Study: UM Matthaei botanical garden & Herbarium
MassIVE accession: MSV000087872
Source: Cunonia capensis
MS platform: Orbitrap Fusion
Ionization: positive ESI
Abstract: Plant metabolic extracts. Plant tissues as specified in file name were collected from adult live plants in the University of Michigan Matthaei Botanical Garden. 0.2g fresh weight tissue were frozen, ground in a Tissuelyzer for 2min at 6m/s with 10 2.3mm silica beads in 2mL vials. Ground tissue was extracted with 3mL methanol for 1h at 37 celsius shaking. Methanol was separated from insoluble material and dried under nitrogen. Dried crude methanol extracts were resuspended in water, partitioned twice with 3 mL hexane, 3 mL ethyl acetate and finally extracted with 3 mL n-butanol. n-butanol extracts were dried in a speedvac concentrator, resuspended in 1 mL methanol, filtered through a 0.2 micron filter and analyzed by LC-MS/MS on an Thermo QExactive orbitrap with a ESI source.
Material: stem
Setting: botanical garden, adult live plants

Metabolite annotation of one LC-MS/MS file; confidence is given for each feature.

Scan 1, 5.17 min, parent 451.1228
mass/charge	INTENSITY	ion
69.0341	214	C4H5O+
85.0288	896	C4H5O2+
97.0286	222	C5H5O2+
109.0286	124	C6H5O2+
123.0440	410	C7H7O2+
127.0388	380	C6H7O3+
135.0439	476	C8H7O2+
139.0387	1000	C7H7O3+
145.0493	249	C6H9O4+
151.0390	290	C8H7O3+
163.0388	161	C9H7O3+
261.0753	173	C14H13O5+
273.0743	144
289.0702	683	C15H13O6+
Assignment: Likely formula C21H22O11 ([M+H]+, ion C21H23O11+).

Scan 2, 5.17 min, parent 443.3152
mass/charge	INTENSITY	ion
81.0704	134	C6H9+
95.0856	63	C7H11+
109.1013	405	C8H13+
123.1169	168	C9H15+
151.0752	994	C9H11O2+
177.0907	241	C11H13O2+
189.0897	77
191.1062	1000	C12H15O2+
203.1066	145	C13H15O2+
205.1215	279	C13H17O2+
285.1836	160
303.1948	286	C19H27O3+
425.3043	116	C28H41O3+ (H2O lost)
443.3135	160	precursor
Assignment: Ion formula C28H43O4+; adduct and structure open.

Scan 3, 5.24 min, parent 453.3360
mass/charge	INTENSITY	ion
95.0858	138	C7H11+
107.0857	163	C8H11+
109.1012	314	C8H13+
119.0855	146	C9H11+
147.1166	134	C11H15+
159.1167	220	C12H15+
161.1322	146	C12H17+
173.1321	160	C13H17+
199.1478	147	C15H19+
201.1635	144	C15H21+
217.1584	261	C15H21O+
409.3091	234
435.3250	487	C30H43O2+ (H2O lost)
453.3356	1000	precursor
Assignment: Level 3: related to the [M+H]+ ion of a known compound, CC(=CCCC(CO)C1CCC2(C)C3=C(CCC12C)C1(C)CCC(=O)C(C)(C)C1CC3)C(=O)O, with -H2O (-18.0106 Da). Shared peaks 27, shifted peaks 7. Ion formula C30H45O3+. The link is tentative.

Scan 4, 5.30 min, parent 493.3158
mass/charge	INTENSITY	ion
95.0859	90	C7H11+
109.1013	41	C8H13+
141.0907	107	C8H13O2+
151.0751	1000	C9H11O2+
165.0902	52	C10H13O2+
167.0703	49	C9H11O3+
177.0909	110	C11H13O2+
187.0961	103	C9H15O4+
191.1063	299	C12H15O2+
205.1225	129	C13H17O2+
303.1952	114	C19H27O3+
411.2885	38
429.3001	67	C27H41O4+ (CH2O2 + H2O lost)
475.3069	38
Assignment: Ion formula C28H45O7+; adduct and structure open. Class: Prenol lipids.

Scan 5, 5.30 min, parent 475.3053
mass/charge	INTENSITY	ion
95.0858	208	C7H11+
109.1013	80	C8H13+
113.0598	110	C6H9O2+
123.0804	82	C8H11O+
141.0907	358	C8H13O2+
151.0751	1000	C9H11O2+
165.0907	119	C10H13O2+
169.0857	124	C9H13O3+
177.0908	72	C11H13O2+
187.0962	318	C9H15O4+
191.1064	280	C12H15O2+
205.1219	84	C13H17O2+
303.1949	95	C19H27O3+
475.3040	56	precursor
Assignment: Ion formula C28H43O6+; adduct and structure open.

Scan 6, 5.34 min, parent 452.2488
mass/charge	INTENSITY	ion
57.0342	132	C3H5O+
67.0549	194	C5H7+
69.0341	120	C4H5O+
73.0290	481	C3H5O2+
81.0703	678	C6H9+
85.0289	457	C4H5O2+
97.0287	431	C5H5O2+
115.0390	553	C5H7O3+
123.1169	1000	C9H15+
127.0391	303	C6H7O3+
133.0495	141	C5H9O4+
145.0494	443	C6H9O4+
150.0760	99	C5H12NO4+
163.0598	142	C6H11O5+
Assignment: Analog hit: 1-Octen-3-yl primeveroside | C=CC(CCCCC)OC1OC(COC2OCC(O)C(O)C2O)C(O)C(O)C1O | [M+NH4]+ | delta +12.0000 | +C. 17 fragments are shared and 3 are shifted. Ion C20H38NO10+, neutral C20H34O10. The formula is firmer than the structure.

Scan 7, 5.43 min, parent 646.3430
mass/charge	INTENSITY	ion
73.0291	46	C3H5O2+
85.0287	34
97.0286	46	C5H5O2+
115.0390	63	C5H7O3+
243.2101	158	C18H27+
271.2050	642	C19H27O+
287.2001	198	C19H27O2+
299.2000	1000	C20H27O2+
317.2106	808	C20H29O3+
Assignment: Likely formula C31H48O13 ([M+NH4]+, ion C31H52NO13+).

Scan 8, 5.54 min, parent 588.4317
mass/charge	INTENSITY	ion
67.0548	70	C5H7+
81.0703	150	C6H9+
83.0860	161	C6H11+
87.0445	57	C4H7O2+
89.0601	1000	C4H9O2+
95.0858	314	C7H11+
97.1014	56	C7H13+
109.1014	374	C8H13+
123.1168	99	C9H15+
133.0858	908	C6H13O3+
165.1635	61	C12H21+
177.1119	296	C8H17O4+
371.2272	144	C16H35O9+
553.3939	221	C28H57O10+ (H2O + NH3 lost)
Assignment: Likely formula C28H58O11 ([M+NH4]+, ion C28H62NO11+).

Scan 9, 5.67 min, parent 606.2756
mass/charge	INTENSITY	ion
149.0231	1000	C8H5O3+
205.0856	425	C12H13O3+
277.1429	221	C16H21O4+
Assignment: Likely formula C27H40O14 ([M+NH4]+, ion C27H44NO14+).

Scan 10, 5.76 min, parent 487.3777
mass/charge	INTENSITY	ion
109.1014	60	C8H13+
121.1009	30
123.1167	1000	C9H15+
127.1124	33
141.1271	924	C9H17O+
147.1162	34
161.1325	30
173.1316	33
175.1475	34
187.1477	34
191.1425	31
443.3513	303	C29H47O3+ (C2H4O lost)
451.3548	62
469.3655	85
Assignment: Ion formula C31H51O4+; adduct and structure open.

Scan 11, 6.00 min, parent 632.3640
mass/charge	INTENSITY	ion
69.0340	78	C4H5O+
85.0288	64	C4H5O2+
87.0444	141	C4H7O2+
97.0286	179	C5H5O2+
115.0390	482	C5H7O3+
133.0494	469	C5H9O4+
145.0493	49	C6H9O4+
150.0758	49	C5H12NO4+
257.2257	1000	C19H29+
259.0807	33
285.2205	91	C20H29O+
303.2312	593	C20H31O2+
321.2418	74	C20H33O3+
417.2628	40
Assignment: Likely formula C31H50O12 ([M+NH4]+, ion C31H54NO12+).

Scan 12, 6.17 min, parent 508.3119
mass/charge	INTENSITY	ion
73.0290	369	C3H5O2+
85.0289	279	C4H5O2+
95.0859	152	C7H11+
97.0287	376	C5H5O2+
97.1015	130	C7H13+
109.1013	286	C8H13+
115.0391	459	C5H7O3+
123.1169	417	C9H15+
127.0389	183	C6H7O3+
133.0495	112	C5H9O4+
137.1323	177	C10H17+
145.0494	224	C6H9O4+
179.1792	616	C13H23+
197.1898	1000
Assignment: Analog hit: Linalyl beta-vicianoside | C=CC(C)(CCC=C(C)C)OC1OC(COC2OCC(O)C(O)C2O)C(O)C(O)C1O | [M+NH4]+ | delta +42.0470 | +C3H6. (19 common, 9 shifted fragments) Ion C24H46NO10+, neutral C24H42O10. Treat the relationship as a lead only.

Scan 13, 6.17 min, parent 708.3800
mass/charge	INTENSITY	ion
52.9977	35
161.2100	34
189.8445	35
275.2005	446	C18H27O2+
277.1834	47
293.2115	89	C18H29O3+
349.1955	69	C27H25+
349.2368	1000	C21H33O4+
349.2794	67
367.2476	368	C21H35O5+
396.0298	49
Assignment: Likely formula C33H54O15 ([M+NH4]+, ion C33H58NO15+).
Possible structures for C33H54O15 [M+NH4]+ (probability): CCC=CCC1C(=O)C=CC1CCCCCCCC(=O)OC(CO)COC1OC(COC2OC(CO)C(O)C(O)C2O)C(O)C(O)C1O, p=11%; CCC=CCC1C(=O)C=CC1CCCCCCCC(=O)OCC(O)COC1OC(COC2OC(CO)C(O)C(O)C2O)C(O)C(O)C1O (in silico), p=4%; not listed, p=85%

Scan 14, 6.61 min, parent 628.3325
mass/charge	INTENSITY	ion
73.0290	66	C3H5O2+
85.0289	31
97.0287	39
115.0390	75	C5H7O3+
253.1948	389	C19H25+
271.2051	1000	C19H27O+
299.1992	46
317.2102	192	C20H29O3+
337.3708	33
337.4068	48
Assignment: Likely formula C31H46O12 ([M+NH4]+, ion C31H50NO12+).
